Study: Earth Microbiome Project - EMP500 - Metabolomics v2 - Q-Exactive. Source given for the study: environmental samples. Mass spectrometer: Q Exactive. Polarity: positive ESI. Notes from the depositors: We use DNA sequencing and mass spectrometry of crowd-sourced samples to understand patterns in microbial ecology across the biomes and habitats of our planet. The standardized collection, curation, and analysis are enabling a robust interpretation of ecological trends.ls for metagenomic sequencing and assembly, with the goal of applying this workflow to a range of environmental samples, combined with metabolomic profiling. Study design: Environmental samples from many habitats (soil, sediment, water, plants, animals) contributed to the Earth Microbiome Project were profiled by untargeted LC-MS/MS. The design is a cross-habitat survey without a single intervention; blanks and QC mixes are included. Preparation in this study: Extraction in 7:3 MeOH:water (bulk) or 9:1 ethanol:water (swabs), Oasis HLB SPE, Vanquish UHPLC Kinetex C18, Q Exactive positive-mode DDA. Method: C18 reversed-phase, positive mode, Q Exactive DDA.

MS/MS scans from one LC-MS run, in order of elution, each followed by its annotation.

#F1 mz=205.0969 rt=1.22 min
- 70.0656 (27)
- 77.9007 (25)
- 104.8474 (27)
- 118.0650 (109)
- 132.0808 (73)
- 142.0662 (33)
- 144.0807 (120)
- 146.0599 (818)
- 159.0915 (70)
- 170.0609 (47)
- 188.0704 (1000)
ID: Level 2: Tryptophan | C11H12N2O2 | [M+H]+ | NC(Cc1c[nH]c2ccccc12)C(=O)O Could also be O=C(O)CNCc1c[nH]c2ccccc12. Class: Indoles and derivatives.
Annotated peaks: 118.0650 C8H8N+ | 132.0808 C9H10N+ | 144.0807 C10H10N+ | 146.0599 C9H8NO+ | 159.0915 C10H11N2+ | 170.0609 C11H8NO+ | 188.0704 C11H10NO2+

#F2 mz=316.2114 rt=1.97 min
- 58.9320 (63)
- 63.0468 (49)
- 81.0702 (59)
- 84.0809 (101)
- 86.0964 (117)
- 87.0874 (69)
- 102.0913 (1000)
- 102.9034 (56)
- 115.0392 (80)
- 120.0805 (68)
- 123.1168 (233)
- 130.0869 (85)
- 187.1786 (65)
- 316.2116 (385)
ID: C16H30NO5+; most likely C16H29NO5 as [M+H]+. No structure assigned. Class: Fatty Acyls.
Ranked candidates for C16H29NO5 [M+H]+: COC(=O)CCC(=O)OCCN1C(C)(C)CC(O)CC1(C)C: 0.10 | CC1(C)CC(OC(=O)CCCC(=O)O)CC(C)(C)N1CCO (in silico): 0.04 | COC(=O)CCC(=O)OC1CC(C)(C)N(CCO)C(C)(C)C1 (in silico): 0.04 | something else: 0.82
Annotated peaks: 81.0702 C6H9+ | 84.0809 C5H10N+ | 86.0964 C5H12N+ | 102.0913 C5H12NO+ | 115.0392 C5H7O3+ | 120.0805 C8H10N+ | 123.1168 C9H15+ | 130.0869 C6H12NO2+ | 316.2116 C16H30NO5+ (precursor)

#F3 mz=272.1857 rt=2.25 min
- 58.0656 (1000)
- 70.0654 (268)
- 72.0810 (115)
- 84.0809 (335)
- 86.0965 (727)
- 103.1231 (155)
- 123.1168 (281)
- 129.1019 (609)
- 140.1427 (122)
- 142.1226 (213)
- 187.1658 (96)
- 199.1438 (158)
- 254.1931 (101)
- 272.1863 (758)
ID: C14H26NO4+; most likely C14H25NO4 as [M+H]+. No structure assigned.
Ranked candidates for C14H25NO4 [M+H]+: CC1(C)CC(OC(=O)CCCC(=O)O)CC(C)(C)N1: 0.38 | COC(=O)CCC(=O)OC1CC(C)(C)NC(C)(C)C1: 0.12 | CC(CC(=O)OC1CC(C)(C)NC(C)(C)C1)C(=O)O: 0.05 | something else: 0.45
Annotated peaks: 58.0656 C3H8N+ | 70.0654 C4H8N+ | 72.0810 C4H10N+ | 84.0809 C5H10N+ | 86.0965 C5H12N+ | 123.1168 C9H15+ | 140.1427 C9H18N+ | 142.1226 C8H16NO+ | 272.1863 C14H26NO4+ (precursor)

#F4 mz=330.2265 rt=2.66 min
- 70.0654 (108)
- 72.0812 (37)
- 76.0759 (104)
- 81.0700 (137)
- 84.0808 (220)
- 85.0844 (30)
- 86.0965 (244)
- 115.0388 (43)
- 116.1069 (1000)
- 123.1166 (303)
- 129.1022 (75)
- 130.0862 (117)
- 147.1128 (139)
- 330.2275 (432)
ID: C17H32NO5+; most likely C17H31NO5 as [M+H]+. No structure assigned. Class: Fatty Acyls.
Ranked candidates for C17H31NO5 [M+H]+: COCCN1C(C)(C)CC(OC(=O)CCCC(=O)O)CC1(C)C (in silico): 0.09 | COCCN1C(C)(C)CC(OC(=O)CCC(=O)OC)CC1(C)C (in silico): 0.06 | something else: 0.85
Annotated peaks: 70.0654 C4H8N+ | 76.0759 C3H10NO+ | 81.0700 C6H9+ | 84.0808 C5H10N+ | 86.0965 C5H12N+ | 115.0388 C5H7O3+ | 116.1069 C6H14NO+ | 123.1166 C9H15+ | 130.0862 C6H12NO2+ | 330.2275 C17H32NO5+ (precursor)

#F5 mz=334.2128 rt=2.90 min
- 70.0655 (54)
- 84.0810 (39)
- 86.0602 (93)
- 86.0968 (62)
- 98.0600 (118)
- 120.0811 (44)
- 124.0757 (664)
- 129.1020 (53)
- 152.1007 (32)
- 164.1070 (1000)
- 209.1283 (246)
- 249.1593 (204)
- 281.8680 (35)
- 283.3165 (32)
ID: C18H28N3O3+; most likely C18H27N3O3 as [M+H]+. No structure assigned.
Ranked candidates for C18H27N3O3 [M+H]+: O=C1CCCN1C=CCC(CCN1CCCC1=O)N1CCCC1=O (in silico): 0.07 | O=C1CCCN1C1CC(N2CCCC2=O)CC(N2CCCC2=O)C1 (in silico): 0.03 | something else: 0.90
Annotated peaks: 70.0655 C4H8N+ | 86.0602 C4H8NO+ | 86.0968 C5H12N+ | 98.0600 C5H8NO+ | 120.0811 C8H10N+ | 124.0757 C7H10NO+ | 129.1020 C6H13N2O+ | 164.1070 C10H14NO+ | 209.1283 C11H17N2O2+ | 249.1593 C14H21N2O2+

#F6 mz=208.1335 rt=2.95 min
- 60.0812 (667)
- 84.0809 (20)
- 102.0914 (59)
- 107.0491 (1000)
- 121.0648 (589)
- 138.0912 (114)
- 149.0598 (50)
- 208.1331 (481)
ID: The ion is C12H18NO2+.
Annotated peaks: 60.0812 C3H10N+ | 102.0914 C5H12NO+ | 107.0491 C7H7O+ | 121.0648 C8H9O+ | 138.0912 C8H12NO+ | 149.0598 C9H9O2+ | 208.1331 C12H18NO2+ (precursor)

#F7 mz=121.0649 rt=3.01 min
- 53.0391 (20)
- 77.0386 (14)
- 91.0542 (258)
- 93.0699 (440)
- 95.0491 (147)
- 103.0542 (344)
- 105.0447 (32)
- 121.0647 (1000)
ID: The ion is C8H9O+.
Annotated peaks: 53.0391 C4H5+ | 91.0542 C7H7+ | 93.0699 C7H9+ | 95.0491 C6H7O+ | 103.0542 C8H7+ | 121.0647 C8H9O+ (precursor)

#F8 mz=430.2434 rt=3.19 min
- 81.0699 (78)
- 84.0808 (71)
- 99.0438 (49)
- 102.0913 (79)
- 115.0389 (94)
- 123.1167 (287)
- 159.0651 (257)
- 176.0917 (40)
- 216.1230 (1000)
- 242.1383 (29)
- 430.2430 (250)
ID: The ion is C21H36NO8+. Class: Carboxylic acids and derivatives.
Annotated peaks: 81.0699 C6H9+ | 84.0808 C5H10N+ | 99.0438 C5H7O2+ | 102.0913 C5H12NO+ | 115.0389 C5H7O3+ | 123.1167 C9H15+ | 159.0651 C7H11O4+ | 176.0917 C7H14NO4+ | 216.1230 C10H18NO4+ | 430.2430 C21H36NO8+ (precursor)

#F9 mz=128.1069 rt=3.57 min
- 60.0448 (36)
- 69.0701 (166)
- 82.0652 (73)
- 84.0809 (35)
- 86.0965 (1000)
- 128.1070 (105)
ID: The ion is C7H14NO+. Possibly formed in the source.
Annotated peaks: 69.0701 C5H9+ | 82.0652 C5H8N+ | 86.0965 C5H12N+ | 128.1070 C7H14NO+ (precursor)

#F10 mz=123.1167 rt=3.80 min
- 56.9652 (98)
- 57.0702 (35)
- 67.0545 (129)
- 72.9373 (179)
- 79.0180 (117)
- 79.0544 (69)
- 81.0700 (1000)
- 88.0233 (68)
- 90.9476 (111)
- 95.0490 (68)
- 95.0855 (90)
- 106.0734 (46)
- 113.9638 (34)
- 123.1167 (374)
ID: The ion is C9H15+.
Annotated peaks: 67.0545 C5H7+ | 79.0544 C6H7+ | 81.0700 C6H9+ | 95.0855 C7H11+ | 123.1167 C9H15+ (precursor)

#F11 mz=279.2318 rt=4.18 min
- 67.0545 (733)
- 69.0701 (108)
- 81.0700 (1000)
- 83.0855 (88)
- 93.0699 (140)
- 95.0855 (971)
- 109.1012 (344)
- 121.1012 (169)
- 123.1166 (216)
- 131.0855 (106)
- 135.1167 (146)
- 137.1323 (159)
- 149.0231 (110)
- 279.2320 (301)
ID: The ion is C18H31O2+. Class: Fatty Acyls.
Annotated peaks: 67.0545 C5H7+ | 69.0701 C5H9+ | 81.0700 C6H9+ | 83.0855 C6H11+ | 93.0699 C7H9+ | 95.0855 C7H11+ | 109.1012 C8H13+ | 121.1012 C9H13+ | 123.1166 C9H15+ | 131.0855 C10H11+ | 135.1167 C10H15+ | 137.1323 C10H17+ | 279.2320 C18H31O2+ (precursor)

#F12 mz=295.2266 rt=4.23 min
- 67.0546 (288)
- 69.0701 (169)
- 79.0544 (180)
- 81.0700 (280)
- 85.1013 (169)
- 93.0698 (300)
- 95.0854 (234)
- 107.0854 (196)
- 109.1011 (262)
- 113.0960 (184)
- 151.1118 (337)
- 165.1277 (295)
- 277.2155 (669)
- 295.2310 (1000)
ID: [M+H]+ of FA 18:3;O, C18H30O3; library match, given at the level the spectrum supports. The places of the oxygens and of any double bond are not determined. Class: fatty acid.
Annotated peaks: 67.0546 C5H7+ | 69.0701 C5H9+ | 79.0544 C6H7+ | 81.0700 C6H9+ | 85.1013 C6H13+ | 93.0698 C7H9+ | 95.0854 C7H11+ | 107.0854 C8H11+ | 109.1011 C8H13+ | 113.0960 C7H13O+ | 151.1118 C10H15O+ | 165.1277 C11H17O+ | 277.2155 C18H29O2+

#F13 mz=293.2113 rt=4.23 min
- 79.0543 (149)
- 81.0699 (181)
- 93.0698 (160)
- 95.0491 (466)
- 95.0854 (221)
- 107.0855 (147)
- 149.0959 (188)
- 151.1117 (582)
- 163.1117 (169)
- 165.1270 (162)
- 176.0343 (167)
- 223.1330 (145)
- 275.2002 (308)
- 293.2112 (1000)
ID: The ion is C18H29O3+.
Annotated peaks: 79.0543 C6H7+ | 81.0699 C6H9+ | 93.0698 C7H9+ | 95.0491 C6H7O+ | 95.0854 C7H11+ | 107.0855 C8H11+ | 149.0959 C10H13O+ | 151.1117 C10H15O+ | 163.1117 C11H15O+ | 165.1270 C11H17O+ | 223.1330 C13H19O3+ | 275.2002 C18H27O2+ | 293.2112 C18H29O3+ (precursor)

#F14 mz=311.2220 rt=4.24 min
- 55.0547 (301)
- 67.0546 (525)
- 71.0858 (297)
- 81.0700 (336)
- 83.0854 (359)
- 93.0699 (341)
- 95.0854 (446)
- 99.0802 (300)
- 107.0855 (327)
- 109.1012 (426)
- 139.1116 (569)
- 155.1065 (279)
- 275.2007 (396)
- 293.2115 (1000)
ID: Precursor ion composition C18H31O4+; no structure assigned.
Annotated peaks: 55.0547 C4H7+ | 67.0546 C5H7+ | 71.0858 C5H11+ | 81.0700 C6H9+ | 83.0854 C6H11+ | 93.0699 C7H9+ | 95.0854 C7H11+ | 99.0802 C6H11O+ | 107.0855 C8H11+ | 109.1012 C8H13+ | 139.1116 C9H15O+ | 155.1065 C9H15O2+ | 275.2007 C18H27O2+ | 293.2115 C18H29O3+

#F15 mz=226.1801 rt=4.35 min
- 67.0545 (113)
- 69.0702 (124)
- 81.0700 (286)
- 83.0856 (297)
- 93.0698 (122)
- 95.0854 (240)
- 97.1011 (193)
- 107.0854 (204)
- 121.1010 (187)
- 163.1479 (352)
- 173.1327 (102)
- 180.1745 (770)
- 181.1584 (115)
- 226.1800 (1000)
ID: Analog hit: FA 13:1;O2 | [M+H-H2O]+ | delta -0.9840 | +HN -O. That gives C13H24NO2+. Probably O replaced by NH (such as acid to amide); the site is not known. The formula is firmer than the structure.
Annotated peaks: 67.0545 C5H7+ | 69.0702 C5H9+ | 81.0700 C6H9+ | 83.0856 C6H11+ | 93.0698 C7H9+ | 95.0854 C7H11+ | 97.1011 C7H13+ | 107.0854 C8H11+ | 121.1010 C9H13+ | 163.1479 C12H19+ | 180.1745 C12H22N+ | 181.1584 C12H21O+ | 226.1800 C13H24NO2+ (precursor)

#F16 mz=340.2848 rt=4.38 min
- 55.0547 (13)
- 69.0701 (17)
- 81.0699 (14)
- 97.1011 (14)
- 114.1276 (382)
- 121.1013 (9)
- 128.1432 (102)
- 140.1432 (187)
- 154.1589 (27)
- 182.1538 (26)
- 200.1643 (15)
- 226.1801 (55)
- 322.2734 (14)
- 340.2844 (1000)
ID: Best ion formula, uncertain: C20H38NO3+.
Annotated peaks: 69.0701 C5H9+ | 114.1276 C7H16N+ | 128.1432 C8H18N+ | 140.1432 C9H18N+ | 154.1589 C10H20N+ | 182.1538 C11H20NO+ | 226.1801 C13H24NO2+ | 340.2844 C20H38NO3+ (precursor)

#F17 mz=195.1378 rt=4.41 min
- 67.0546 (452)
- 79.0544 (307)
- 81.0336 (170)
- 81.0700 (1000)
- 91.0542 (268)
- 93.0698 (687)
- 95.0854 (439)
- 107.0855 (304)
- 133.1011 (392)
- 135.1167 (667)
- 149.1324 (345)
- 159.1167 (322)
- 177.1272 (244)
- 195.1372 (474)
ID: The ion is C12H19O2+.
Annotated peaks: 67.0546 C5H7+ | 79.0544 C6H7+ | 81.0336 C5H5O+ | 81.0700 C6H9+ | 91.0542 C7H7+ | 93.0698 C7H9+ | 95.0854 C7H11+ | 107.0855 C8H11+ | 133.1011 C10H13+ | 135.1167 C10H15+ | 149.1324 C11H17+ | 159.1167 C12H15+ | 177.1272 C12H17O+ | 195.1372 C12H19O2+ (precursor)

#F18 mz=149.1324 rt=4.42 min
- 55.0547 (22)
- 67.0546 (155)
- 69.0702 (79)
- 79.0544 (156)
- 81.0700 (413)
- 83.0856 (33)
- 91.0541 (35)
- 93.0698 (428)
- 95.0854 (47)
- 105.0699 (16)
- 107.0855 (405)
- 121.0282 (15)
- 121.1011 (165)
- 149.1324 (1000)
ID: The ion is C11H17+.
Annotated peaks: 55.0547 C4H7+ | 67.0546 C5H7+ | 69.0702 C5H9+ | 79.0544 C6H7+ | 81.0700 C6H9+ | 83.0856 C6H11+ | 91.0541 C7H7+ | 93.0698 C7H9+ | 95.0854 C7H11+ | 107.0855 C8H11+ | 121.1011 C9H13+ | 149.1324 C11H17+ (precursor)

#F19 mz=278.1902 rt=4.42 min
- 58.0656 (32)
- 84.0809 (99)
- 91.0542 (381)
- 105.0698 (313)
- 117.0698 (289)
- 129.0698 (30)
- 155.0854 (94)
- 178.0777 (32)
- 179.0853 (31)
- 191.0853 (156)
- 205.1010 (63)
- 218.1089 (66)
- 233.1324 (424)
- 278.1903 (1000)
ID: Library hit: Amitriptyline; C20H23N; [M+H]+; CN(C)CCC=C1c2ccccc2CCc2ccccc21. Class: Benzenoids > Dibenzocycloheptenes.
Annotated peaks: 58.0656 C3H8N+ dimethyliminium | 84.0809 C5H10N+ | 91.0542 C7H7+ benzyl/tropylium | 105.0698 C8H9+ | 117.0698 C9H9+ | 129.0698 C10H9+ | 155.0854 C12H11+ | 179.0853 C14H11+ | 191.0853 C15H11+ | 205.1010 C16H13+ (piece *C=C1c2ccccc2CCc2ccccc21) | 218.1089 C17H14+• | 233.1324 C18H17+ | 278.1903 C20H24N+ (precursor)

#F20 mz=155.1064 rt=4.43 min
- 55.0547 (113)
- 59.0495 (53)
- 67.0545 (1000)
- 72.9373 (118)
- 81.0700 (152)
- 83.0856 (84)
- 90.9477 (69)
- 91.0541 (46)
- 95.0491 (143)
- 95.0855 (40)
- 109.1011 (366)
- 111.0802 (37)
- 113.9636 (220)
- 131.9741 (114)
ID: C9H15O2+; most likely C9H14O2 as [M+H]+. No structure assigned.
Annotated peaks: 55.0547 C4H7+ | 59.0495 C3H7O+ | 67.0545 C5H7+ | 81.0700 C6H9+ | 83.0856 C6H11+ | 91.0541 C7H7+ | 95.0491 C6H7O+ | 95.0855 C7H11+ | 109.1011 C8H13+

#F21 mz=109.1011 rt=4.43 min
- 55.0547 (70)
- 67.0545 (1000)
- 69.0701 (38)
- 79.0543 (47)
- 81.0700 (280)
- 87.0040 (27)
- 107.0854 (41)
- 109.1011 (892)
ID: The ion is C8H13+.
Annotated peaks: 55.0547 C4H7+ | 67.0545 C5H7+ | 79.0543 C6H7+ | 81.0700 C6H9+ | 109.1011 C8H13+ (precursor)

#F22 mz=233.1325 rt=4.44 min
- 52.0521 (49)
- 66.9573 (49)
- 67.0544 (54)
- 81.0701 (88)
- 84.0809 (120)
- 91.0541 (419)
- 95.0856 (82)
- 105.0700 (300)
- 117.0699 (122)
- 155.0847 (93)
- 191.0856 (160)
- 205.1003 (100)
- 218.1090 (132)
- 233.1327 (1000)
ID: Precursor ion composition C18H17+; no structure assigned. Possibly an in-source product of F19.
Annotated peaks: 67.0544 C5H7+ | 81.0701 C6H9+ | 91.0541 C7H7+ | 95.0856 C7H11+ | 105.0700 C8H9+ | 117.0699 C9H9+ | 155.0847 C12H11+ | 191.0856 C15H11+ | 205.1003 C16H13+ | 218.1090 C17H14+• | 233.1327 C18H17+ (precursor)

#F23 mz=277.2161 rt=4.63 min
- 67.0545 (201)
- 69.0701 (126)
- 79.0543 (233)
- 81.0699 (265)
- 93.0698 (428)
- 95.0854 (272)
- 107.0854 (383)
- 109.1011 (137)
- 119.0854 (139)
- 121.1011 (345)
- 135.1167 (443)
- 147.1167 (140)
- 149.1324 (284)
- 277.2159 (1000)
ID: The ion is C18H29O2+.
Annotated peaks: 67.0545 C5H7+ | 69.0701 C5H9+ | 79.0543 C6H7+ | 81.0699 C6H9+ | 93.0698 C7H9+ | 95.0854 C7H11+ | 107.0854 C8H11+ | 109.1011 C8H13+ | 119.0854 C9H11+ | 121.1011 C9H13+ | 135.1167 C10H15+ | 147.1167 C11H15+ | 149.1324 C11H17+ | 277.2159 C18H29O2+ (precursor)

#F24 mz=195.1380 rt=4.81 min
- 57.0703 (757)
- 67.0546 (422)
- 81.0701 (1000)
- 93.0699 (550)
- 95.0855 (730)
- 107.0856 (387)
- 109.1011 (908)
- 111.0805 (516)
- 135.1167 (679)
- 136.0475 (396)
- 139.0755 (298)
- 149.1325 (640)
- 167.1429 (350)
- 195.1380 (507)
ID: The ion is C12H19O2+.
Annotated peaks: 57.0703 C4H9+ | 67.0546 C5H7+ | 81.0701 C6H9+ | 93.0699 C7H9+ | 95.0855 C7H11+ | 107.0856 C8H11+ | 109.1011 C8H13+ | 111.0805 C7H11O+ | 135.1167 C10H15+ | 139.0755 C8H11O2+ | 149.1325 C11H17+ | 167.1429 C11H19O+ | 195.1380 C12H19O2+ (precursor)

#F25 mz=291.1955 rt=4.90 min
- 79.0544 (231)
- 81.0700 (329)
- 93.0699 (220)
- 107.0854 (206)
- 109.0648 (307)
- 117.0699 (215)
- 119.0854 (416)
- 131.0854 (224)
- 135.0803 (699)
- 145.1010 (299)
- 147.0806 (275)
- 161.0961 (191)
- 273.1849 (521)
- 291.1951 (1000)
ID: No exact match. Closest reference: FA 18:2;O3 ([M+H-2H2O]+ 293.2111), shifted by -2.0157 (-H2). That gives C18H27O3+. Treat the relationship as a lead only.
Annotated peaks: 79.0544 C6H7+ | 81.0700 C6H9+ | 93.0699 C7H9+ | 107.0854 C8H11+ | 109.0648 C7H9O+ | 117.0699 C9H9+ | 119.0854 C9H11+ | 131.0854 C10H11+ | 135.0803 C9H11O+ | 145.1010 C11H13+ | 147.0806 C10H11O+ | 161.0961 C11H13O+ | 273.1849 C18H25O2+ | 291.1951 C18H27O3+ (precursor)

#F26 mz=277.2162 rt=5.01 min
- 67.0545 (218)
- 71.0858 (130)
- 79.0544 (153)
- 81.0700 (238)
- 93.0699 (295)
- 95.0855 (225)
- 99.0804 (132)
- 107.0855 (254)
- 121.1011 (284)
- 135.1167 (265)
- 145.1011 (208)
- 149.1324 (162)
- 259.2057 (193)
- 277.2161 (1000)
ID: The ion is C18H29O2+.
Annotated peaks: 67.0545 C5H7+ | 71.0858 C5H11+ | 79.0544 C6H7+ | 81.0700 C6H9+ | 93.0699 C7H9+ | 95.0855 C7H11+ | 99.0804 C6H11O+ | 107.0855 C8H11+ | 121.1011 C9H13+ | 135.1167 C10H15+ | 145.1011 C11H13+ | 149.1324 C11H17+ | 259.2057 C18H27O+ | 277.2161 C18H29O2+ (precursor)

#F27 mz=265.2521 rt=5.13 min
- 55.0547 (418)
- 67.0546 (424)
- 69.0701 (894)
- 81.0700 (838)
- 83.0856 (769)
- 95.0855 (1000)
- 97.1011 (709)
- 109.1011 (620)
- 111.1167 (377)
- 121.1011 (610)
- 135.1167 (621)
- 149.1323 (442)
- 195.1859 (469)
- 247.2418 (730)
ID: The ion is C18H33O+. Class: Fatty Acyls.
Annotated peaks: 55.0547 C4H7+ | 67.0546 C5H7+ | 69.0701 C5H9+ | 81.0700 C6H9+ | 83.0856 C6H11+ | 95.0855 C7H11+ | 97.1011 C7H13+ | 109.1011 C8H13+ | 111.1167 C8H15+ | 121.1011 C9H13+ | 135.1167 C10H15+ | 149.1323 C11H17+ | 247.2418 C18H31+

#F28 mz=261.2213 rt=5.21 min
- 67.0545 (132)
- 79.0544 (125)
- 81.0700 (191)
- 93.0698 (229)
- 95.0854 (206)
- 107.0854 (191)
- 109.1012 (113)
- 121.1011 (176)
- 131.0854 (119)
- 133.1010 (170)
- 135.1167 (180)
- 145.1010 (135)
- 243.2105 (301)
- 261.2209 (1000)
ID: The ion is C18H29O+. Class: Fatty Acyls.
Annotated peaks: 67.0545 C5H7+ | 79.0544 C6H7+ | 81.0700 C6H9+ | 93.0698 C7H9+ | 95.0854 C7H11+ | 107.0854 C8H11+ | 109.1012 C8H13+ | 121.1011 C9H13+ | 131.0854 C10H11+ | 133.1010 C10H13+ | 135.1167 C10H15+ | 145.1010 C11H13+ | 243.2105 C18H27+ | 261.2209 C18H29O+ (precursor)

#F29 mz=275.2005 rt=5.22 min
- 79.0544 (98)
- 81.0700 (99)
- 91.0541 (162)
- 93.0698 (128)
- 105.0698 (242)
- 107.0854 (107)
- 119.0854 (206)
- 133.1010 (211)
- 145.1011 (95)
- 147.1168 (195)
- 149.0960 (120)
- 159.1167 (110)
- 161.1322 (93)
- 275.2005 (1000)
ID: The ion is C18H27O2+. Class: Fatty Acyls.
Annotated peaks: 79.0544 C6H7+ | 81.0700 C6H9+ | 91.0541 C7H7+ | 93.0698 C7H9+ | 105.0698 C8H9+ | 107.0854 C8H11+ | 119.0854 C9H11+ | 133.1010 C10H13+ | 145.1011 C11H13+ | 147.1168 C11H15+ | 149.0960 C10H13O+ | 159.1167 C12H15+ | 161.1322 C12H17+ | 275.2005 C18H27O2+ (precursor)

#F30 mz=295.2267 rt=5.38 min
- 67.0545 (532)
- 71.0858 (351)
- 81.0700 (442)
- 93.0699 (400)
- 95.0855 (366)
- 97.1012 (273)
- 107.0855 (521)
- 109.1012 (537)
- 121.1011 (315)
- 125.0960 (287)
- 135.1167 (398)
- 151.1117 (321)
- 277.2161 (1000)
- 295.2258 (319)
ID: The ion is C18H31O3+.
Annotated peaks: 67.0545 C5H7+ | 71.0858 C5H11+ | 81.0700 C6H9+ | 93.0699 C7H9+ | 95.0855 C7H11+ | 97.1012 C7H13+ | 107.0855 C8H11+ | 109.1012 C8H13+ | 121.1011 C9H13+ | 125.0960 C8H13O+ | 135.1167 C10H15+ | 151.1117 C10H15O+ | 277.2161 C18H29O2+ | 295.2258 C18H31O3+ (precursor)

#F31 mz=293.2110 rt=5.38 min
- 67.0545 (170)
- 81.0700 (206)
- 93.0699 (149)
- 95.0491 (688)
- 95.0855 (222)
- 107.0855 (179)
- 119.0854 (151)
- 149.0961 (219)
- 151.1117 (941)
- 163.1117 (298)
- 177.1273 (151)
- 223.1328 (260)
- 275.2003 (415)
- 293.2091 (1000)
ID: Level 4: C18H29O3+.
Annotated peaks: 67.0545 C5H7+ | 81.0700 C6H9+ | 93.0699 C7H9+ | 95.0491 C6H7O+ | 95.0855 C7H11+ | 107.0855 C8H11+ | 119.0854 C9H11+ | 149.0961 C10H13O+ | 151.1117 C10H15O+ | 163.1117 C11H15O+ | 177.1273 C12H17O+ | 223.1328 C13H19O3+ | 275.2003 C18H27O2+ | 293.2091 C18H29O3+ (precursor)

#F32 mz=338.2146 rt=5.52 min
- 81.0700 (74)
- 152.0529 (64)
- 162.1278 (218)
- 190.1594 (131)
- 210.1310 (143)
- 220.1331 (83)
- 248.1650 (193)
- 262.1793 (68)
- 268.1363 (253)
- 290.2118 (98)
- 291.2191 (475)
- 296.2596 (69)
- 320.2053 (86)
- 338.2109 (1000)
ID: Unknown.

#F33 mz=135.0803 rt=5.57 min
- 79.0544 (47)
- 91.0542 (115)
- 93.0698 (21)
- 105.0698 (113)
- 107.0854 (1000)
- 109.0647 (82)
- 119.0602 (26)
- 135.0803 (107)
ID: The ion is C9H11O+. Class: Benzene and substituted derivatives.
Annotated peaks: 79.0544 C6H7+ | 91.0542 C7H7+ | 105.0698 C8H9+ | 107.0854 C8H11+ | 109.0647 C7H9O+ | 135.0803 C9H11O+ (precursor)
